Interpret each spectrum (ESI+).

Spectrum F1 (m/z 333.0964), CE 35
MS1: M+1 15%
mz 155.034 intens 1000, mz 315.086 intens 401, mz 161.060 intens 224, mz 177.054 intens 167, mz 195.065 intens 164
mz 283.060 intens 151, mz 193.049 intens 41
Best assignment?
Composition C17H17O7+; not identified further. Confidence 0.96. Observed at 42.3 min.
Annotated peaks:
155.034: C7H7O4+ loss of C10H10O3
161.060: C10H9O2+ loss of C7H8O5
177.054: C10H9O3+ loss of C7H8O4
193.049: C10H9O4+ loss of C7H8O3
195.065: C10H11O4+ loss of C7H6O3
283.060: C16H11O5+ loss of CH6O2
315.086: C17H15O6+ loss of H2O

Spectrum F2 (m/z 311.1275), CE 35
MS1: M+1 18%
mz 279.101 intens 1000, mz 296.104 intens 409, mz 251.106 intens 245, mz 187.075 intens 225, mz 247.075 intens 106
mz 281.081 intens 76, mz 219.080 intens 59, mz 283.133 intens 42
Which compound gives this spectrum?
Composition C19H19O4+; not identified further. Confidence 0.99. Observed at 42.9 min.
Annotated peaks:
187.075: C12H11O2+ loss of C7H8O2
219.080: C16H11O+ loss of C3H8O3
247.075: C17H11O2+ loss of C2H8O2
251.106: C17H15O2+ loss of C2H4O2
279.101: C18H15O3+ loss of CH4O
281.081: C17H13O4+ loss of C2H6
283.133: C18H19O3+ loss of CO
296.104: C18H16O4+•

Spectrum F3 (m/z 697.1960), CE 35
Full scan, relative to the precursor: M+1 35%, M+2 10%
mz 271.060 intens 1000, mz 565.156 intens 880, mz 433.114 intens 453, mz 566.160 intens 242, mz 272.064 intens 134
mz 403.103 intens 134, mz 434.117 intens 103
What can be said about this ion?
Ion C31H37O18+, likely [M+H]+ of C31H36O18; structure open. Confidence 0.94. Observed at 43.3 min.
Annotated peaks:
271.060: C15H11O5+
403.103: C20H19O9+
433.114: C21H21O10+
565.156: C26H29O14+ loss of C5H8O4

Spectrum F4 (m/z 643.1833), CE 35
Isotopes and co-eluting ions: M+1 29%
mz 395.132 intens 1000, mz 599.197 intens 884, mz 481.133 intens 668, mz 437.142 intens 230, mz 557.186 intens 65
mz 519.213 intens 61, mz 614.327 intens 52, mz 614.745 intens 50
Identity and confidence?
Ion C26H36NaO17+, likely [M+Na]+ of C26H36O17; structure open. Confidence 0.92. Observed at 43.6 min.
Annotated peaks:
481.133: C20H26NaO12+ loss of C6H10O5
599.197: C25H36NaO15+ loss of CO2

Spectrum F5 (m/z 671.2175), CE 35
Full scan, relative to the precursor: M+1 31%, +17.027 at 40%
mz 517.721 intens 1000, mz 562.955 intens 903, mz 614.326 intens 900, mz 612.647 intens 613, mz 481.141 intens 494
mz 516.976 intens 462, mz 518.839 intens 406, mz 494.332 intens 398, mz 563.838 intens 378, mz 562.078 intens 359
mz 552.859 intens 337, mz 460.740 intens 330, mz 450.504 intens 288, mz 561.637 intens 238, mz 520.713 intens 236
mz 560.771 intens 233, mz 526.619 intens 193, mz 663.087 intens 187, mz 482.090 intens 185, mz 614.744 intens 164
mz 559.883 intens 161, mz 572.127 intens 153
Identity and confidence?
Unassigned. Observed at 43.9 min.

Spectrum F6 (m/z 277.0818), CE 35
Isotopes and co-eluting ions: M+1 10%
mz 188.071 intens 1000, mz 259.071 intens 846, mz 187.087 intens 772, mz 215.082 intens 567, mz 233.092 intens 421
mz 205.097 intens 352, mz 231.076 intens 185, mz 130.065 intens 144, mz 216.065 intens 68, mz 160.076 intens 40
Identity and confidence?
Ion C13H13N2O5+, likely [M+H]+ of C13H12N2O5; structure open. Confidence 0.94. Observed at 44.1 min.
Ranked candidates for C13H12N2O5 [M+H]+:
O=C(O)C(=O)NC(Cc1c[nH]c2ccccc12)C(=O)O (in silico) (0.22)
not listed (0.78)
Annotated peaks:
130.065: C9H8N+ loss of C4H5NO5
160.076: C10H10NO+ loss of C3H3NO4
187.087: C11H11N2O+ loss of C2H2O4
188.071: C11H10NO2+ loss of C2H3NO3
205.097: C11H13N2O2+ loss of C2O3
215.082: C12H11N2O2+ loss of CH2O3
216.065: C12H10NO3+ loss of CH3NO2
231.076: C12H11N2O3+ loss of CH2O2
233.092: C12H13N2O3+ loss of CO2
259.071: C13H11N2O4+ loss of H2O

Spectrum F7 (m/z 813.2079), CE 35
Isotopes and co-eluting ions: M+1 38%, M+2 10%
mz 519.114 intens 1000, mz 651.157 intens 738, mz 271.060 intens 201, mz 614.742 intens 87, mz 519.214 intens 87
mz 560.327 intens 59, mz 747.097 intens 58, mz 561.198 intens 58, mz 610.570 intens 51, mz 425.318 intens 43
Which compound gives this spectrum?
Composition C35H41O22+; not identified further. Confidence 0.97. Observed at 44.7 min.
Annotated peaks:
271.060: C15H11O5+
519.114: C24H23O13+
561.198: C28H33O12+
651.157: C29H31O17+ loss of C6H10O5

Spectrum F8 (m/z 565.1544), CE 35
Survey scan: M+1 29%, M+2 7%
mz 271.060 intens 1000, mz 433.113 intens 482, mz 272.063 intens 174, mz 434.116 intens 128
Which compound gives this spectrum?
Composition C26H29O14+; not identified further. Confidence 1.00. Observed at 45.4 min.
Annotated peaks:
271.060: C15H11O5+
433.113: C21H21O10+ loss of C5H8O4

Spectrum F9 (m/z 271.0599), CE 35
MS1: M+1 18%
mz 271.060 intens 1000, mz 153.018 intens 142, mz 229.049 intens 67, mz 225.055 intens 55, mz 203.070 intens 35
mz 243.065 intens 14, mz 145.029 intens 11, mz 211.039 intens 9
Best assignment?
Composition C15H11O5+; not identified further. Confidence 1.00. Observed at 45.6 min.
Annotated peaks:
145.029: C9H5O2+ loss of C6H6O3
153.018: C7H5O4+ loss of C8H6O
211.039: C13H7O3+ loss of C2H4O2
225.055: C14H9O3+ loss of CH2O2
229.049: C13H9O4+ loss of C2H2O
243.065: C14H11O4+ loss of CO
271.060: precursor

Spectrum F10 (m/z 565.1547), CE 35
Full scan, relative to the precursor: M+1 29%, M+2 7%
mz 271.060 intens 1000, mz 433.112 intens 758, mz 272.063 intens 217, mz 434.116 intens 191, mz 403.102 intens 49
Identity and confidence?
Composition C26H29O14+; not identified further. Confidence 1.00. Observed at 45.8 min.
Annotated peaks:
271.060: C15H11O5+
403.102: C20H19O9+ loss of C6H10O5
433.112: C21H21O10+ loss of C5H8O4

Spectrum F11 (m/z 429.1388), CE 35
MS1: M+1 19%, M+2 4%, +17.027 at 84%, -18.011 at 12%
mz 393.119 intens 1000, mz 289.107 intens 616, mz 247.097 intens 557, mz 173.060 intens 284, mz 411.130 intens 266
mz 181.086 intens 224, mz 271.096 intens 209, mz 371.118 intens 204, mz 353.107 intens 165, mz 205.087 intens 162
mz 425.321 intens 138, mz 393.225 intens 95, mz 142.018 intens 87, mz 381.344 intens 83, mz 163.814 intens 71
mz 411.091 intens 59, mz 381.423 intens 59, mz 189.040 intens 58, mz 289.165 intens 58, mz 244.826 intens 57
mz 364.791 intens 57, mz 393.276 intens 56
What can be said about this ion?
Best ion formula, uncertain: C19H25O11+. Confidence 0.85. Observed at 45.9 min.
Annotated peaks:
173.060: C11H9O2+
181.086: C10H13O3+
189.040: C7H9O6+
205.087: C12H13O3+
247.097: C14H15O4+ loss of C5H10O7
271.096: C16H15O4+ loss of C3H10O7
289.107: C16H17O5+ loss of C3H8O6
353.107: C13H21O11+ loss of C6H4
393.119: C19H21O9+ loss of 2 H2O
411.130: C19H23O10+ loss of H2O

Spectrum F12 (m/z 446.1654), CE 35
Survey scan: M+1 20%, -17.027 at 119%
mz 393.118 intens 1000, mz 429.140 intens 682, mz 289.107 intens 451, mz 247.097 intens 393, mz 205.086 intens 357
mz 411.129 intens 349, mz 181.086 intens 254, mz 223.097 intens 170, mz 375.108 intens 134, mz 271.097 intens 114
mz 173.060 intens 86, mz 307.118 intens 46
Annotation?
Ion C19H28NO11+, likely [M+NH4]+ of C19H24O11; structure open. Confidence 0.97. Observed at 45.9 min.
Annotated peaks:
173.060: C11H9O2+
181.086: C10H13O3+
205.086: C12H13O3+
223.097: C12H15O4+
247.097: C14H15O4+ loss of C5H13NO7
271.097: C16H15O4+ loss of C3H13NO7
289.107: C16H17O5+ loss of C3H11NO6
307.118: C16H19O6+ loss of C3H9NO5
375.108: C19H19O8+ loss of H9NO3
393.118: C19H21O9+ loss of 2 H2O + NH3
411.129: C19H23O10+ loss of H2O + NH3
429.140: C19H25O11+ loss of NH3

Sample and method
Listed for the study as a whole: Petroselinum crispum, blank sample
Acquired on: LTQ-FT (Thermo Fisher Scientific)
This injection: treatment: cultivation shelf grown; cultivar: Paramount; organism: Petroselinum crispum; tissue: root
Project: LC-MS analysis of parsley
Accession: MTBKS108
